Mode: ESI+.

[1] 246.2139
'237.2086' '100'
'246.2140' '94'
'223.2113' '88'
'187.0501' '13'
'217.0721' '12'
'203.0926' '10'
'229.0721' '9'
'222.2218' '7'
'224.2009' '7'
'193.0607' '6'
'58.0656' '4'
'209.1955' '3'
No annotation. Retention time: 240 s.

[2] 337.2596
'337.2596' '100' = C18H33N4O2+ (precursor)
'140.0817' '90' = C6H10N3O+
'157.1083' '76' = C6H13N4O+
'139.0977' '31' = C6H11N4+
'97.0760' '20' = C5H9N2+
'70.0654' '12' = C4H8N+
'115.0865' '9' = C5H11N2O+
'112.0868' '9' = C5H10N3+
'122.0711' '8' = C6H8N3+
'319.2494' '4' = C18H31N4O+ (loss of H2O)
Ion formula probably C18H33N4O2+. Retention time: 286 s.

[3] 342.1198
'220.0830' '100' = C9H10N5O2+
'342.1195' '99' = C16H16N5O4+ (precursor)
'135.0665' '11' = C6H7N4+
'135.0441' '5' = C8H7O2+
Ion C16H16N5O4+, likely [M+H]+ of C16H15N5O4; structure open. Retention time: 246 s.
Structure candidates for C16H15N5O4 [M+H]+, most likely first: 0.45 clathridine A, CN1C(=O)N=C(Nc2nc(Cc3ccc4c(c3)OCO4)cn2C)C1=O; 0.20 CNC1=NC(=Nc2nc(Cc3ccc4c(c3)OCO4)cn2C)C(=O)O1; 0.35 not listed

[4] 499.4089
'132.1018' '100' = C6H14NO2+
'118.0861' '82' = C5H12NO2+
'72.0810' '67' = C4H10N+
'86.0965' '66' = C5H12N+
'95.0855' '31' = C7H11+
'135.1167' '30' = C10H15+
'81.0700' '27' = C6H9+
'97.1012' '24' = C7H13+
'83.0856' '19' = C6H11+
'69.0702' '14' = C5H9+
'55.0547' '12' = C4H7+
'109.1011' '11' = C8H13+
'137.1323' '10' = C10H17+
'57.0704' '10' = C4H9+
'149.1325' '10' = C11H17+
'107.0854' '9' = C8H11+
'251.2369' '8' = C17H31O+
'99.0803' '8' = C6H11O+
'93.0700' '8' = C7H9+
'151.1481' '7' = C11H19+
'67.0544' '7' = C5H7+
'499.4112' '7' = C28H55N2O5+ (precursor)
'71.0858' '6' = C5H11+
'233.2261' '6' = C17H29+
'111.1166' '5' = C8H15+
'121.1010' '5' = C9H13+
'163.1481' '4' = C12H19+
'79.0544' '4'
'123.1166' '4'
'85.1011' '4'
'155.1431' '4'
'177.1639' '4'
'368.3162' '3'
Ion C28H55N2O5+, likely [M+H]+ of C28H54N2O5; structure open. Class: Carboxylic acids and derivatives. Retention time: 290 s.

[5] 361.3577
'361.3584' '100' = C24H45N2+ (precursor)
'72.0810' '58' = C4H10N+
'290.2840' '27' = C20H36N+ (loss of C4H9N)
'98.0964' '25' = C6H12N+
'84.0808' '25' = C5H10N+
'69.0702' '16' = C5H9+
'96.0807' '7' = C6H10N+
'70.0654' '7' = C4H8N+
'169.1696' '7' = C10H21N2+
'123.1167' '5' = C9H15+
'109.1011' '5' = C8H13+
'81.0700' '5' = C6H9+
'138.1275' '5' = C9H16N+
'86.0965' '5' = C5H12N+
'149.1324' '4' = C11H17+
'138.0914' '4'
'279.2423' '3'
'95.0854' '3' = C7H11+
'135.1163' '3' = C10H15+
'302.2841' '3' = C21H36N+ (loss of C3H9N)
'205.1945' '2' = C15H25+
'293.2954' '2' = C19H37N2+ (loss of C5H8)
'140.1429' '2' = C9H18N+
'121.1009' '2' = C9H13+
'107.0857' '2'
'276.2687' '2'
Ion C24H45N2+, likely [M+H]+ of C24H44N2; structure open. Retention time: 274 s.

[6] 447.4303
'140.1432' '100' = C9H18N+
'72.0810' '55' = C4H10N+
'447.4306' '29' = C29H55N2O+ (precursor)
'69.0702' '16' = C5H9+
'362.3415' '7' = C24H44NO+ (loss of C5H11N)
'149.1323' '6' = C11H17+
'308.2949' '5' = C20H38NO+
'70.0654' '5' = C4H8N+
'95.0854' '5' = C7H11+
'109.1011' '5' = C8H13+
'81.0700' '5' = C6H9+
'138.1275' '4'
'123.1168' '3'
Ion C29H55N2O+, likely [M+H]+ of C29H54N2O; structure open. Retention time: 289 s.

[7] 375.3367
'375.3371' '100' = C24H43N2O+ (precursor)
'72.0810' '40' = C4H10N+
'149.1324' '24' = C11H17+
'304.2632' '23' = C20H34NO+ (loss of C4H9N)
'236.2010' '18' = C15H26NO+
'290.2478' '16' = C19H32NO+ (loss of C5H11N)
'98.0964' '11' = C6H12N+
'69.0701' '10' = C5H9+
'71.0494' '9' = C4H7O+
'70.0655' '8' = C4H8N+
'201.1633' '8' = C15H21+
'219.1739' '8' = C15H23O+
'140.1430' '8' = C9H18N+
'358.3085' '7'
'86.0965' '6' = C5H12N+
'157.1699' '5' = C9H21N2+
'145.1016' '5' = C11H13+
'121.1009' '5' = C9H13+
'107.0858' '5' = C8H11+
'95.0853' '4' = C7H11+
'81.0699' '4' = C6H9+
'93.0699' '4' = C7H9+
'135.1162' '4' = C10H15+
'159.1167' '3' = C12H15+
'163.1117' '3' = C11H15O+
'289.2632' '2' = C19H33N2+ (loss of C5H10O)
'84.0807' '2' = C5H10N+
'152.1431' '2' = C10H18N+
'191.1799' '2' = C14H23+
'307.2770' '2'
'119.0860' '2' = C9H11+
'105.0701' '2' = C8H9+
'67.0546' '2' = C5H7+
'315.1077' '2'
'109.1013' '2' = C8H13+
'131.0852' '2' = C10H11+
Ion C24H43N2O+, likely [M+H]+ of C24H42N2O; structure open. Retention time: 282 s.

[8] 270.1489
'91.0542' '100' = C7H7+
'270.1487' '93' = C17H20NO2+ (precursor)
'158.0964' '23' = C11H12N+
'68.0498' '9' = C4H6N+
'224.1180' '7'
'140.0706' '5' = C7H10NO2+
'131.0855' '5' = C10H11+
'129.0697' '5' = C10H9+
'142.0779' '4'
'80.0496' '3'
'205.1095' '3'
Ion formula C17H20NO2+; adduct and structure open. Retention time: 232 s.

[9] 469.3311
'201.1636' '100' = C15H21+
'119.0855' '96' = C9H11+
'185.1322' '81' = C14H17+
'187.1480' '76' = C14H19+
'121.1012' '63' = C9H13+
'219.1743' '62' = C15H23O+
'107.0854' '59' = C8H11+
'133.1011' '54' = C10H13+
'213.1636' '53' = C16H21+
'95.0855' '53' = C7H11+
'173.1326' '51' = C13H17+
'423.3254' '51' = C29H43O2+ (loss of CH2O2)
'159.1166' '48' = C12H15+
'469.3286' '45' = C30H45O4+ (precursor)
'405.3148' '45' = C29H41O+ (loss of CH2O2 + H2O)
'145.1010' '44' = C11H13+
'175.1479' '43' = C13H19+
'249.1478' '41'
'189.1634' '41' = C14H21+
'147.1166' '40' = C11H15+
'203.1428' '37' = C14H19O+
'199.1480' '36' = C15H19+
'109.1011' '36' = C8H13+
'105.0699' '36' = C8H9+
'93.0698' '33' = C7H9+
'191.1431' '32' = C13H19O+
'217.1588' '32' = C15H21O+
'81.0700' '32' = C6H9+
'135.1166' '30' = C10H15+
'161.1324' '30' = C12H17+
'123.1166' '30'
'205.1587' '29' = C14H21O+
'131.0855' '26' = C10H11+
'83.0492' '24'
'451.3201' '22' = C30H43O3+ (loss of H2O)
'83.0856' '20'
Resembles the [M+H-H2O]+ spectrum of Asiatic Acid (CC1CCC2(C(=O)O)CCC3(C)C(=CCC4C5(C)CC(O)C(O)C(C)(CO)C5CCC43C)C2C1C, m/z 471.3469); the precursor differs by -H2. Ion formula C30H45O4+. The scaffold is a hypothesis. Retention time: 280 s.

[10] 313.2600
'313.2599' '100' = C16H33N4O2+ (precursor)
'212.1757' '40' = C11H22N3O+
'152.1434' '21' = C10H18N+
'170.1539' '19' = C10H20NO+
'173.9372' '17'
'296.2333' '15' = C16H30N3O2+ (loss of NH3)
'254.2113' '14' = C15H28NO2+ (loss of CH5N3)
'253.2271' '9' = C15H29N2O+ (loss of CH4N2O)
'174.9408' '8'
'236.2010' '7' = C15H26NO+ (loss of CH7N3O)
'195.1491' '6' = C11H19N2O+
'198.1599' '4' = C10H20N3O+
'153.1273' '4' = C10H17O+
'254.1750' '3'
'57.0704' '3' = C4H9+
'279.2075' '3'
'85.0647' '3' = C5H9O+
'140.1434' '3' = C9H18N+
'175.9423' '3'
'94.0290' '3' = C5H4NO+
'148.0870' '3' = C8H10N3+
'278.2233' '2' = C16H28N3O+ (loss of H2O + NH3)
'122.0710' '2' = C6H8N3+
'194.1649' '2' = C11H20N3+
'180.1497' '2' = C10H18N3+
'60.0561' '2'
'149.0902' '2'
'97.0761' '2' = C5H9N2+
'102.0913' '1'
'295.2481' '1'
'110.0963' '1'
'123.0745' '1'
Ion C16H33N4O2+, likely [M+H]+ of C16H32N4O2; structure open. Retention time: 227 s.

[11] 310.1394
'70.0654' '100' = C4H8N+
'310.1395' '29' = C14H20N3O5+ (precursor)
'213.0868' '11' = C9H13N2O4+ (loss of C5H7NO)
'238.1548' '8' = C12H20N3O2+ (loss of C2O3)
'141.1021' '5' = C7H13N2O+
'98.0600' '4'
'126.0549' '4'
'195.1126' '3'
Ion formula probably C14H20N3O5+. Retention time: 264 s.

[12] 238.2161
'238.2163' '100' = C15H28NO+ (precursor)
'70.0654' '22' = C4H8N+
'141.1021' '13'
'58.0656' '4' = C3H8N+
'126.0548' '2'
'98.0598' '2' = C5H8NO+
'229.2108' '2'
'195.1124' '1'
'224.2004' '1'
'96.0808' '1'
'236.2009' '1'
Ion formula C15H28NO+; adduct and structure open. Retention time: 264 s.

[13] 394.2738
'394.2735' '100' = C26H36NO2+ (precursor)
'95.0854' '5' = C7H11+
'338.2108' '5' = C22H28NO2+ (loss of C4H8)
'392.2580' '3'
'67.0545' '2' = C5H7+
'91.0542' '2' = C7H7+
'129.0697' '2' = C10H9+
'155.0856' '2' = C12H11+
'117.0697' '2' = C9H9+
'131.0852' '2' = C10H11+
'145.1009' '2' = C11H13+
'157.1009' '2' = C12H13+
'93.0698' '2' = C7H9+
'55.0547' '2' = C4H7+
'298.1799' '1' = C19H24NO2+ (loss of C7H12)
'119.0854' '1' = C9H11+
'79.0543' '1' = C6H7+
'70.0654' '1' = C4H8N+
'72.0809' '1' = C4H10N+
'105.0699' '1' = C8H9+
'169.1010' '1' = C13H13+
'143.0854' '1' = C11H11+
'96.0806' '1' = C6H10N+
'107.0852' '1' = C8H11+
'81.0698' '1' = C6H9+
'69.0702' '1' = C5H9+
'380.1808' '1'
'300.1971' '1'
'323.1418' '1'
'171.1175' '1' = C13H15+
'371.6723' '1'
'181.1019' '1' = C14H13+
'97.1012' '1' = C7H13+
'146.1180' '1' = C7H16NO2+
'167.0861' '1' = C13H11+
'183.1173' '1' = C14H15+
Ion formula C26H36NO2+; adduct and structure open. Retention time: 282 s.

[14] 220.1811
'164.1183' '100' = C9H14N3+ (loss of C4H8)
'220.1810' '77' = C13H22N3+ (precursor)
'149.0948' '21' = C8H11N3+•
'122.0964' '12' = C8H12N+ (loss of C5H10N2)
Ion formula C13H22N3+; adduct and structure open. Retention time: 252 s.

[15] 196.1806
'60.0561' '100'
'81.0700' '50' = C6H9+
'69.0702' '23' = C5H9+
'196.1805' '13' = C11H22N3+ (precursor)
'95.0855' '9' = C7H11+
Ion C11H22N3+, likely [M+H]+ of C11H21N3; structure open. Retention time: 238 s.
Structure candidates for C11H21N3 [M+H]+, most likely first: 0.27 Nitensidine D, CC(C)=CCCC(C)=CCN=C(N)N; 0.73 not listed

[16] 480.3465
'480.3466' '100' = C31H46NO3+ (precursor)
'85.0284' '23' = C4H5O2+
'162.1275' '15' = C11H16N+
'93.0700' '6' = C7H9+
'239.1781' '6'
'462.3350' '5' = C31H44NO2+ (loss of H2O)
'228.1742' '5' = C16H22N+
'60.0811' '5' = C3H10N+
'81.0697' '4' = C6H9+
'107.0852' '4' = C8H11+
'251.1802' '4' = C19H23+
'145.1014' '3' = C11H13+
'149.1323' '3' = C11H17+
'147.1163' '3' = C11H15+
'329.1538' '3'
'121.1009' '3' = C9H13+
'157.1005' '3' = C12H13+
'143.0854' '3' = C11H11+
'257.9976' '3'
'161.1316' '3' = C12H17+
'363.2649' '2'
'111.8950' '2'
'52.9506' '2'
Ion formula probably C31H46NO3+. Retention time: 291 s.

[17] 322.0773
'60.0560' '100'
'93.0698' '57' = C7H9+
'136.1245' '25'
'322.0771' '23' = C15H17ClN3OS+ (precursor)
'121.1011' '16' = C9H13+
'107.0854' '7' = C8H11+
'81.0699' '4'
'135.1167' '3'
Formula C15H16ClN3OS ([M+H]+), rings plus double bonds: 9. No structure assigned. Retention time: 268 s.

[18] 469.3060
'469.3080' '100' = C28H41N2O4+ (precursor)
'303.2062' '12' = C18H27N2O2+
'451.2976' '7'
'152.1069' '6' = C9H14NO+
'122.0712' '4'
'93.0702' '3' = C7H9+
'285.1967' '3' = C18H25N2O+
'121.1013' '3' = C9H13+
'119.0857' '3' = C9H11+
'133.1008' '3' = C10H13+
'107.0852' '2' = C8H11+
'161.1324' '2' = C12H17+
'300.2002' '2'
'138.0914' '2' = C8H12NO+
'134.0967' '2' = C9H12N+
'131.0857' '2' = C10H11+
'97.9169' '2'
'147.0791' '2'
'58.0657' '2' = C3H8N+
'155.8498' '2'
'107.0732' '2' = C7H9N+•
'61.0920' '2'
Ion formula C28H41N2O4+; adduct and structure open. Retention time: 249 s.

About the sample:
Source given for the study: environmental samples
MS platform: Q Exactive
Preparation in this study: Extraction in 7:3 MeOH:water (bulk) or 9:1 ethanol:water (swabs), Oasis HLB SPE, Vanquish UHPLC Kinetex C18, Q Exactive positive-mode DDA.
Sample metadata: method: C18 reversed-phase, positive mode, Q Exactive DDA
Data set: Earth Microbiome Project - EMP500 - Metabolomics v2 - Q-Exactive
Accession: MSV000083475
